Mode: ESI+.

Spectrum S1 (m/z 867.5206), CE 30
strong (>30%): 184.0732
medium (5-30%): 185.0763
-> Unknown. Retention time: 226 s.

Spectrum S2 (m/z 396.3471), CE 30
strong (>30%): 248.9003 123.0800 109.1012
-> Ion formula C24H46NO3+; adduct and structure open. (p = 0.90). Retention time: 224 s.
Peaks: 109.1012 = C8H13+; 123.0800 = C8H11O+

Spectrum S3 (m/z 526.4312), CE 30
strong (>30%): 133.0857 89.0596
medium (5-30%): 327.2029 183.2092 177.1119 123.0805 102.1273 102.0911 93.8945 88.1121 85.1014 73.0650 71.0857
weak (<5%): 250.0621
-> C27H60NO8+; most likely C27H56O8 as [M+NH4]+. No structure assigned. (p = 0.95). Retention time: 222 s.
Possible structures for C27H56O8 [M+NH4]+ (probability): 19% CCCCCCCCCCCCCOCCOCCOCCOCCOCCOCCOCCO; 10% CCCCCCCCCCCC(C)OCCOCCOCCOCCOCCOCCOCCO (in silico); 71% not listed
Peaks: 71.0857 = C5H11+; 73.0650 = C4H9O+; 85.1014 = C6H13+; 123.0805 = C8H11O+

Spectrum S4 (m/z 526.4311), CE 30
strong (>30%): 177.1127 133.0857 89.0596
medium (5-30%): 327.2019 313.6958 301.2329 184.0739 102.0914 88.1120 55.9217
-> C27H60NO8+; most likely C27H56O8 as [M+NH4]+. No structure assigned. (p = 0.96). Retention time: 228 s.
Possible structures for C27H56O8 [M+NH4]+ (probability): 19% CCCCCCCCCCCCCOCCOCCOCCOCCOCCOCCOCCO; 10% CCCCCCCCCCCC(C)OCCOCCOCCOCCOCCOCCOCCO (in silico); 71% not listed

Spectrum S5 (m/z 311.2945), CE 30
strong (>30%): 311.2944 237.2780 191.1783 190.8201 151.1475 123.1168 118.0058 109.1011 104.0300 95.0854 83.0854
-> Ion formula C20H39O2+; adduct and structure open. (p = 0.97). Retention time: 227 s.
Possible structures for C20H38O2 [M+H]+ (probability): 12% 2-[(9Z,12Z)-octadeca-9,12-dienoxy]ethanol, CCCCCC=CCC=CCCCCCCCCOCCO; 9% CC(CCO)CCC1(C)C(C)CCC2(C)C1CCCC2(C)O; 79% not listed
Peaks: 83.0854 = C6H11+; 95.0854 = C7H11+; 109.1011 = C8H13+; 123.1168 = C9H15+; 151.1475 = C11H19+; 311.2944 = precursor

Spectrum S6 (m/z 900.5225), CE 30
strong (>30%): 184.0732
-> No confident match or formula. Retention time: 224 s.

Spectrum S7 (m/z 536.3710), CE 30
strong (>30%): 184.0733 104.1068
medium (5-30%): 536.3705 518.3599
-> Lipid: LPC 19:1 (C27H54NO7P, [M+H]+). Retention time: 221 s.
Peaks: 104.1068 = C5H14NO+; 184.0733 = C5H15NO4P+; 518.3599 = C27H53NO6P+; 536.3705 = precursor

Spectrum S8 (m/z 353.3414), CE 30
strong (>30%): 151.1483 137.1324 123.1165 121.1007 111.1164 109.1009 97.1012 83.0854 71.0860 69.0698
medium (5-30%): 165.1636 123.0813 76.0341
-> C23H45O2+; most likely C23H44O2 as [M+H]+. No structure assigned. (p = 0.72). Retention time: 229 s.
Peaks: 69.0698 = C5H9+; 71.0860 = C5H11+; 83.0854 = C6H11+; 97.1012 = C7H13+; 109.1009 = C8H13+; 111.1164 = C8H15+; 121.1007 = C9H13+; 123.1165 = C9H15+; 137.1324 = C10H17+; 151.1483 = C11H19+; 165.1636 = C12H21+

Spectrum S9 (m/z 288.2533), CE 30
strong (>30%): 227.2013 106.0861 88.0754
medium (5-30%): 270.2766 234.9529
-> [M+H]+ of C16H33NO3: Lauryl diethanolamide, CCCCCCCCCCCC(=O)N(CCO)CCO, or an isomer much like it. Likely class: Fatty Acyls. (p = 0.98). Retention time: 229 s.
Possible structures for C16H33NO3 [M+H]+ (probability): 16% Lauryl diethanolamide, CCCCCCCCCCCC(=O)N(CCO)CCO; 84% not listed
Peaks: 88.0754 = C4H10NO+; 106.0861 = C4H12NO2+

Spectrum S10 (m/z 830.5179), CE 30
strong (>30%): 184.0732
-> Not annotated. Retention time: 222 s.

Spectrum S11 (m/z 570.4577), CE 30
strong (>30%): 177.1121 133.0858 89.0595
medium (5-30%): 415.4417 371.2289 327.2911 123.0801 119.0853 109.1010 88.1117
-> C29H64NO9+; most likely C29H60O9 as [M+NH4]+. No structure assigned. (p = 0.92). Retention time: 225 s.
Possible structures for C29H60O9 [M+NH4]+ (probability): 26% CCCCCCCCCCCC(C)OCCOCCOCCOCCOCCOCCOCCOCCO; 14% CCCCCCCCCCCCCOCCOCCOCCOCCOCCOCCOCCOCCO; 4% CCCCCCCCCCC(CC)OCCOCCOCCOCCOCCOCCOCCOCCO (in silico); 3% CCCCCCC(CCCCCC)OCCOCCOCCOCCOCCOCCOCCOCCO (in silico); 53% not listed
Peaks: 89.0595 = C4H9O2+; 109.1010 = C8H13+; 119.0853 = C9H11+; 123.0801 = C8H11O+; 133.0858 = C6H13O3+; 177.1121 = C8H17O4+

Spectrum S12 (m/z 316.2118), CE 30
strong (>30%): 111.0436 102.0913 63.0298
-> Ion formula C16H30NO5+; adduct and structure open. (p = 0.96). Retention time: 223 s.
Peaks: 102.0913 = C5H12NO+; 111.0436 = C6H7O2+

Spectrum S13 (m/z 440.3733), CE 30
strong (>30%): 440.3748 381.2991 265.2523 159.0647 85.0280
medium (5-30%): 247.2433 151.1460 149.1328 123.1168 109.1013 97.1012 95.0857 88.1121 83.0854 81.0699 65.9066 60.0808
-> Level 3: CAR 19:1 | C26H49NO4 | [M+H]+. Retention time: 226 s.
Peaks: 60.0808 = C3H10N+; 81.0699 = C6H9+; 83.0854 = C6H11+; 85.0280 = C4H5O2+; 88.1121 = C5H14N+; 95.0857 = C7H11+; 97.1012 = C7H13+; 109.1013 = C8H13+; 123.1168 = C9H15+; 149.1328 = C11H17+; 159.0647 = C7H11O4+; 265.2523 = C18H33O+; 381.2991 = C23H41O4+; 440.3748 = precursor

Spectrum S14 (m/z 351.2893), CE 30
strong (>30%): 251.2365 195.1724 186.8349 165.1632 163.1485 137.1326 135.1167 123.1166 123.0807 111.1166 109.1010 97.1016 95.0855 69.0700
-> Ion formula C22H39O3+; adduct and structure open. (p = 1.00). Retention time: 229 s.
Peaks: 69.0700 = C5H9+; 95.0855 = C7H11+; 97.1016 = C7H13+; 109.1010 = C8H13+; 111.1166 = C8H15+; 123.0807 = C8H11O+; 123.1166 = C9H15+; 135.1167 = C10H15+; 137.1326 = C10H17+; 163.1485 = C12H19+; 165.1632 = C12H21+; 251.2365 = C17H31O+

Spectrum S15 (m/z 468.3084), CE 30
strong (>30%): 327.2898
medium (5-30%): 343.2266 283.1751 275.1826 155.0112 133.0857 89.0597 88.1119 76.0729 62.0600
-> LPE 17:0, C22H46NO7P, [M+H]+; lysophosphatidylethanolamine by its class-specific fragments. Retention time: 228 s.
Peaks: 62.0600 = C2H8NO+; 88.1119 = C5H14N+; 89.0597 = C4H9O2+; 133.0857 = C6H13O3+; 327.2898 = C20H39O3+

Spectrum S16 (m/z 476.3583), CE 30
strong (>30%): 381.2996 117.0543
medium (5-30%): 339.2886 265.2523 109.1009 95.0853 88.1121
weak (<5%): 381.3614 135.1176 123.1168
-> C25H50NO7+; most likely C25H46O7 as [M+NH4]+. No structure assigned. (p = 0.99). Retention time: 221 s.
Possible structures for C25H46O7 [M+NH4]+ (probability): 9% CCCCCCCCCCCCCCCC(CC(=O)OC(CO)COC(C)=O)OC(C)=O; 91% not listed
Peaks: 95.0853 = C7H11+; 109.1009 = C8H13+; 117.0543 = C5H9O3+; 123.1168 = C9H15+; 265.2523 = C18H33O+; 339.2886 = C21H39O3+; 381.2996 = C23H41O4+

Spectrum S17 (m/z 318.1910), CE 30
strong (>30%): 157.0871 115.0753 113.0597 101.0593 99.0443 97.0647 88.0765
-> Ion formula C15H28NO6+; adduct and structure open. (p = 0.99). Retention time: 229 s.
Peaks: 97.0647 = C6H9O+; 99.0443 = C5H7O2+; 101.0593 = C5H9O2+; 113.0597 = C6H9O2+; 115.0753 = C6H11O2+

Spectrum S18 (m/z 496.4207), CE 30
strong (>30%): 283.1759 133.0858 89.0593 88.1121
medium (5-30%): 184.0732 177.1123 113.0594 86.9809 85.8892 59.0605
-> Ion formula C26H58NO7+; adduct and structure open. (p = 0.92). Retention time: 224 s.
Peaks: 113.0594 = C6H9O2+

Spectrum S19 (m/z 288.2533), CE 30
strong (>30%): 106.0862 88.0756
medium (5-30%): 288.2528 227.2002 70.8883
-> [M+H]+ of C16H33NO3: Lauryl diethanolamide, CCCCCCCCCCCC(=O)N(CCO)CCO, or an isomer much like it. (p = 0.99). Retention time: 222 s.
Possible structures for C16H33NO3 [M+H]+ (probability): 16% Lauryl diethanolamide, CCCCCCCCCCCC(=O)N(CCO)CCO; 84% not listed
Peaks: 88.0756 = C4H10NO+; 106.0862 = C4H12NO2+; 227.2002 = C14H27O2+; 288.2528 = precursor

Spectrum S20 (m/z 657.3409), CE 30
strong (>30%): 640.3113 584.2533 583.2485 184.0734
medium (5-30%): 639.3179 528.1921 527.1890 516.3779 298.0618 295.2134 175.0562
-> Unknown. Retention time: 224 s.

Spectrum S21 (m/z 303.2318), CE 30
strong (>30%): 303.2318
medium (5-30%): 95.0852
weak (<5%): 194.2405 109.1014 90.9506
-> Ion formula C20H31O2+; adduct and structure open. (p = 0.99). Retention time: 224 s.
Peaks: 95.0852 = C7H11+; 109.1014 = C8H13+; 303.2318 = precursor

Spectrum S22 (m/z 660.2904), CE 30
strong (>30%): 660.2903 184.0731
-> No confident match or formula. Retention time: 223 s.

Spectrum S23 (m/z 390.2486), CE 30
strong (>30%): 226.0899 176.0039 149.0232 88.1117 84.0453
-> No confident match or formula. Retention time: 224 s.

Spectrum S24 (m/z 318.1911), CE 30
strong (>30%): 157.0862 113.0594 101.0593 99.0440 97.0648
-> Ion formula C15H28NO6+; adduct and structure open. (p = 0.98). Retention time: 223 s.
Peaks: 97.0648 = C6H9O+; 99.0440 = C5H7O2+; 101.0593 = C5H9O2+; 113.0594 = C6H9O2+; 157.0862 = C8H13O3+

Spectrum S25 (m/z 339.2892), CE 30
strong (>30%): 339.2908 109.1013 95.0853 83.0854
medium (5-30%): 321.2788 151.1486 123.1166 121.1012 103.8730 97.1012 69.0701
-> Ion formula C21H39O3+; adduct and structure open. May be an in-source fragment. (p = 1.00). Retention time: 227 s.
Peaks: 69.0701 = C5H9+; 83.0854 = C6H11+; 95.0853 = C7H11+; 97.1012 = C7H13+; 109.1013 = C8H13+; 121.1012 = C9H13+; 123.1166 = C9H15+; 151.1486 = C11H19+; 321.2788 = C21H37O2+; 339.2908 = precursor

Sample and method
Mass spectrometer: Thermo Orbitrap ID-X Tribrid
Method: positive mode lipidomics, C18
Run type: pooled QC
Sample: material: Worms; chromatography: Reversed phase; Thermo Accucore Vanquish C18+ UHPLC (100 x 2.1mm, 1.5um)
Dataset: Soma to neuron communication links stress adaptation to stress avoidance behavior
